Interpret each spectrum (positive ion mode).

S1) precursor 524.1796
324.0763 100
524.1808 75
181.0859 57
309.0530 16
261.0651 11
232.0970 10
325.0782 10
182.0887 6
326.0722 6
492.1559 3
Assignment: Unassigned. RT 7.2 min.

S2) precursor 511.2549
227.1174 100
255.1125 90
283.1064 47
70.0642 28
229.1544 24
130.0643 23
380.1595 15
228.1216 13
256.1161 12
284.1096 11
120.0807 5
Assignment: C27H35N4O6+; most likely C27H34N4O6 as [M+H]+. No structure assigned. Confidence 0.97. RT 7.2 min.
Peak formulas, by exact mass: 70.0642: C4H8N+; 120.0807: C8H10N+; 130.0643: C9H8N+; 227.1174: C14H15N2O+; 229.1544: C11H21N2O3+; 255.1125: C15H15N2O2+; 283.1064: C16H15N2O3+; 380.1595: C21H22N3O4+ (C6H13NO2 lost)

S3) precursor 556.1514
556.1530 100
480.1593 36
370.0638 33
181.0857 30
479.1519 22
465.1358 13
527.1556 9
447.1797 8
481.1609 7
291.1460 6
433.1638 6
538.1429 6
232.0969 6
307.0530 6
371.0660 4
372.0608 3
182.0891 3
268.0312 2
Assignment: No confident match or formula. RT 7.4 min.

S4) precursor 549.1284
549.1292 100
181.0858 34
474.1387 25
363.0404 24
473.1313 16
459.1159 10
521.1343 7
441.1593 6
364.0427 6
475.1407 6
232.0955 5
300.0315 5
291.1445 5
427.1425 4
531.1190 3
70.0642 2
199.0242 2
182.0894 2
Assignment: Formula only (level 4): C18H19F3N8O9, [M+H]+. RT 7.4 min.
Peak formulas, by exact mass: 70.0642: C4H8N+; 427.1425: C16H18F3N8O3+ (C2H2O6 lost); 474.1387: C16H20F2N8O7+•; 521.1343: C17H20F3N8O8+ (CO lost); 531.1190: C18H18F3N8O8+ (H2O lost); 549.1292: precursor

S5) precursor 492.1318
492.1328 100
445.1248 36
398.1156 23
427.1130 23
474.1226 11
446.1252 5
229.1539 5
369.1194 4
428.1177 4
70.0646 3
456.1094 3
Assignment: Not annotated. RT 7.5 min.

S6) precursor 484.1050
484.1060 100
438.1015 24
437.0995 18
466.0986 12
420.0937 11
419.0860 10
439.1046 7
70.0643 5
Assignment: Not annotated. RT 7.7 min.

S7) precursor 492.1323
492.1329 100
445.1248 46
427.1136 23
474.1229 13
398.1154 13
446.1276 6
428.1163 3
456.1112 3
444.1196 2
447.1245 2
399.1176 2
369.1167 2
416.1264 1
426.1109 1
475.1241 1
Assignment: No confident match or formula. RT 7.7 min.

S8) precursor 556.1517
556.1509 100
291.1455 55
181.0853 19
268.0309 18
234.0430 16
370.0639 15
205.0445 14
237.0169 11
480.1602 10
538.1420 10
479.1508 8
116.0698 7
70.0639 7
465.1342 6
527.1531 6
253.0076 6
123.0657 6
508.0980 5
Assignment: Precursor ion composition C25H21F3N7O5+; no structure assigned. RT 7.9 min.
Peak formulas, by exact mass: 70.0639: C4H8N+; 116.0698: C5H10NO2+; 123.0657: C5H7N4+; 538.1420: C25H19F3N7O4+ (H2O lost); 556.1509: precursor

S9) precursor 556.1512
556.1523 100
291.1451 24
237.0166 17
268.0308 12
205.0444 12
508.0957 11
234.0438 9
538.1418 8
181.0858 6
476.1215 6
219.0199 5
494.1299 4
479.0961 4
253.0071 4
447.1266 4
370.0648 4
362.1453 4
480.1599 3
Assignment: Precursor ion composition C25H21F3N7O5+; no structure assigned. RT 7.9 min.
Peak formulas, by exact mass: 476.1215: C23H17FN6O5+•; 494.1299: C24H17F3N6O3+•; 508.0957: C23H13F3N7O4+ (C2H8O lost); 538.1418: C25H19F3N7O4+ (H2O lost); 556.1523: precursor

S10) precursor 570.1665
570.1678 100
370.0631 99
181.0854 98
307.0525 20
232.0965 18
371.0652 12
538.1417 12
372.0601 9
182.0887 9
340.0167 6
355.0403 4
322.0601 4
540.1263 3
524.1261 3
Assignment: No annotation. RT 8.0 min.

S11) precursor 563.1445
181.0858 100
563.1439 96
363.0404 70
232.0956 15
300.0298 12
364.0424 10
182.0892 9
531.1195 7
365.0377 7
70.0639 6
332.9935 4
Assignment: Not annotated. RT 8.2 min.

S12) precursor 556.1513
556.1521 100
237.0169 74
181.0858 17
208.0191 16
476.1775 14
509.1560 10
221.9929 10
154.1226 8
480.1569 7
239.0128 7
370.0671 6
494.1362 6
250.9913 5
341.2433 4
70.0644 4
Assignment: Unassigned. RT 8.2 min.

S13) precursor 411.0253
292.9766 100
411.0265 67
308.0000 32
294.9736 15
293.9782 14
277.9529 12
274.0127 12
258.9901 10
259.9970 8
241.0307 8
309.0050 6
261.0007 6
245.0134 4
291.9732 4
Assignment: No annotation. RT 8.3 min.

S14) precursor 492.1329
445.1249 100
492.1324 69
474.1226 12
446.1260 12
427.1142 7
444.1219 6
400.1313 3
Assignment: Not annotated. RT 8.4 min.

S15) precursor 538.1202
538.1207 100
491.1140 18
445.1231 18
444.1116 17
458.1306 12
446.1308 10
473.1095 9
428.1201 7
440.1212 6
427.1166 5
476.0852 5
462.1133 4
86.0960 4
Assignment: Unknown. RT 8.9 min.

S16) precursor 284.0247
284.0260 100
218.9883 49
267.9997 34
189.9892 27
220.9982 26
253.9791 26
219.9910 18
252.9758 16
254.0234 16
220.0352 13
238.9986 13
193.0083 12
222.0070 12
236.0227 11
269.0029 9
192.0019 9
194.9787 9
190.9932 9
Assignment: No annotation. RT 9.7 min.

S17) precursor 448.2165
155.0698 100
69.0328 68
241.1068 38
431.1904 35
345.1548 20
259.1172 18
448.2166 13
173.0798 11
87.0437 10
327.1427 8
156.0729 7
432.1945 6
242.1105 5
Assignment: Composition C20H34NO10+; not identified further. Likely class: Carboxylic acids and derivatives. Confidence 0.96. RT 9.8 min.
Peak formulas, by exact mass: 69.0328: C4H5O+; 87.0437: C4H7O2+; 155.0698: C8H11O3+; 173.0798: C8H13O4+; 241.1068: C12H17O5+; 259.1172: C12H19O6+ (C8H15NO4 lost); 327.1427: C16H23O7+ (C4H11NO3 lost); 345.1548: C19H23NO5+•; 431.1904: C20H31O10+ (NH3 lost); 448.2166: precursor

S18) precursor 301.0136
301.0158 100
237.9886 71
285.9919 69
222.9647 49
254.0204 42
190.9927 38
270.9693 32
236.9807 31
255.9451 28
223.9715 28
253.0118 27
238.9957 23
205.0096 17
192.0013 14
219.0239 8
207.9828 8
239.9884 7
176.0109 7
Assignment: Not annotated. RT 9.9 min.

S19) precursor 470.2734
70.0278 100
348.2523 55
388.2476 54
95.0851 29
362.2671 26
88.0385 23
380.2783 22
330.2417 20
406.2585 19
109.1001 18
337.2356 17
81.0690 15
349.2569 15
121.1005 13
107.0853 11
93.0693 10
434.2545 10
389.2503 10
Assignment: Ion formula probably C24H40NO8+. Confidence 0.80. RT 10.0 min.
Peak formulas, by exact mass: 70.0278: C3H4NO+; 81.0690: C6H9+; 88.0385: C3H6NO2+; 93.0693: C7H9+; 95.0851: C7H11+; 107.0853: C8H11+; 109.1001: C8H13+; 121.1005: C9H13+; 330.2417: C21H32NO2+ (C3H8O6 lost); 337.2356: C20H33O4+ (C4H7NO4 lost); 348.2523: C21H34NO3+ (C3H6O5 lost); 362.2671: C22H36NO3+ (C2H4O5 lost); 380.2783: C22H38NO4+ (C2H2O4 lost); 388.2476: C23H34NO4+ (CH6O4 lost); 406.2585: C23H36NO5+ (CH2O2 + H2O lost)

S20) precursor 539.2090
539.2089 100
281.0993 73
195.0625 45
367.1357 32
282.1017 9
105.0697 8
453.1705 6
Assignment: Composition C24H36NaO12+; not identified further. Confidence 1.00. RT 10.3 min.
Peak formulas, by exact mass: 105.0697: C8H9+; 195.0625: C8H12NaO4+; 281.0993: C12H18NaO6+; 453.1705: C20H30NaO10+ (C4H6O2 lost); 539.2089: precursor

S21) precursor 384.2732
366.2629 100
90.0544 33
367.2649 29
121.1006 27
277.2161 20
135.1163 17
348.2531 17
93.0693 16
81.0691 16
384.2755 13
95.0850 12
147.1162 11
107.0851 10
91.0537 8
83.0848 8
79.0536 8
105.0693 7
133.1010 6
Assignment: C21H38NO5+; most likely C21H37NO5 as [M+H]+. No structure assigned. Confidence 0.91. RT 10.3 min.
Peak formulas, by exact mass: 79.0536: C6H7+; 81.0691: C6H9+; 83.0848: C6H11+; 90.0544: C3H8NO2+; 91.0537: C7H7+; 93.0693: C7H9+; 95.0850: C7H11+; 105.0693: C8H9+; 107.0851: C8H11+; 121.1006: C9H13+; 133.1010: C10H13+; 135.1163: C10H15+; 147.1162: C11H15+; 366.2629: C21H36NO4+ (H2O lost); 384.2755: precursor

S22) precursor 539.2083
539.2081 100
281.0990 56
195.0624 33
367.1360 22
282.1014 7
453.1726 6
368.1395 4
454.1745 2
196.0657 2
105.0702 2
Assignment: Composition C24H36NaO12+; not identified further. Confidence 1.00. RT 10.3 min.
Peak formulas, by exact mass: 195.0624: C8H12NaO4+; 281.0990: C12H18NaO6+; 539.2081: precursor

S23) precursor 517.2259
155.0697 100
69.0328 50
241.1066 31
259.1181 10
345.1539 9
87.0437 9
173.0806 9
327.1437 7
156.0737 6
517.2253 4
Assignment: Composition C24H37O12+; not identified further. Confidence 0.94. RT 10.3 min.
Peak formulas, by exact mass: 69.0328: C4H5O+; 87.0437: C4H7O2+; 155.0697: C8H11O3+; 173.0806: C8H13O4+; 241.1066: C12H17O5+; 345.1539: C16H25O8+ (C8H12O4 lost); 517.2253: precursor

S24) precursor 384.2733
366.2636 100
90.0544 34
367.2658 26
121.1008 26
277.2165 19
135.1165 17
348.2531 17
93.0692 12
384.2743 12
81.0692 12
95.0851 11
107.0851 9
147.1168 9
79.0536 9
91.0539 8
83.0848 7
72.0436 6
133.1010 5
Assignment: C21H38NO5+; most likely C21H37NO5 as [M+H]+. No structure assigned. Confidence 0.91. RT 10.4 min.
Peak formulas, by exact mass: 72.0436: C3H6NO+; 79.0536: C6H7+; 81.0692: C6H9+; 83.0848: C6H11+; 90.0544: C3H8NO2+; 91.0539: C7H7+; 93.0692: C7H9+; 95.0851: C7H11+; 107.0851: C8H11+; 121.1008: C9H13+; 133.1010: C10H13+; 135.1165: C10H15+; 147.1168: C11H15+; 366.2636: C21H36NO4+ (H2O lost); 384.2743: precursor

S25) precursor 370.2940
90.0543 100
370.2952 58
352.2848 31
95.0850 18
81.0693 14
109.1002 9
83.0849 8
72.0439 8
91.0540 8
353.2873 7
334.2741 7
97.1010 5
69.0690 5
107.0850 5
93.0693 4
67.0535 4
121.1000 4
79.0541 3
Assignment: Composition C21H40NO4+; not identified further. Confidence 1.00. RT 10.5 min.
Peak formulas, by exact mass: 69.0690: C5H9+; 72.0439: C3H6NO+; 81.0693: C6H9+; 83.0849: C6H11+; 90.0543: C3H8NO2+; 91.0540: C7H7+; 93.0693: C7H9+; 95.0850: C7H11+; 97.1010: C7H13+; 107.0850: C8H11+; 109.1002: C8H13+; 370.2952: precursor

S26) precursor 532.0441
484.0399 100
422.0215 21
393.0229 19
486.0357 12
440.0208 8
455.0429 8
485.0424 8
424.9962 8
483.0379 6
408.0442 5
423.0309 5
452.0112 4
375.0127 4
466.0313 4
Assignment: No annotation. RT 10.9 min.

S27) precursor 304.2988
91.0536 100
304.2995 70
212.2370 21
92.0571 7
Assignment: Benzododecinium, CCCCCCCCCCCC[N+](C)(C)Cc1ccccc1 or a close isomer (C21H38N, [M]+). Likely class: Benzene and substituted derivatives. Confidence 0.96. RT 11.7 min.
Peak formulas, by exact mass: 91.0536: C7H7+; 212.2370: C14H30N+ (C7H8 lost); 304.2995: precursor
Chance of each structure for C21H38N [M]+: Benzododecinium, CCCCCCCCCCCC[N+](C)(C)Cc1ccccc1 96%; none of these 4%

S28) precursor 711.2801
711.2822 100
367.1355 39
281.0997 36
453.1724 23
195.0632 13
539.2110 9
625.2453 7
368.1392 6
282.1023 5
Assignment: Composition C32H48NaO16+; not identified further. Confidence 0.99. RT 11.8 min.
Peak formulas, by exact mass: 281.0997: C14H17O6+; 539.2110: C26H35O12+ (C6H13NaO4 lost); 711.2822: precursor

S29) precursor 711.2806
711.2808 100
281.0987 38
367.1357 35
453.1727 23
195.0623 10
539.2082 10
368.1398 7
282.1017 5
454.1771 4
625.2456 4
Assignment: Composition C32H48NaO16+; not identified further. Confidence 0.99. RT 11.9 min.
Peak formulas, by exact mass: 195.0623: C8H12NaO4+; 281.0987: C12H18NaO6+; 711.2808: precursor

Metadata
Species: Burkholderia cenocepacia
Acquired on: impact II
Method: positive mode, impact II
Strain: J2315
Medium: M9 minimal medium
Genotype: wild type
Extract: C18 SPE
Title: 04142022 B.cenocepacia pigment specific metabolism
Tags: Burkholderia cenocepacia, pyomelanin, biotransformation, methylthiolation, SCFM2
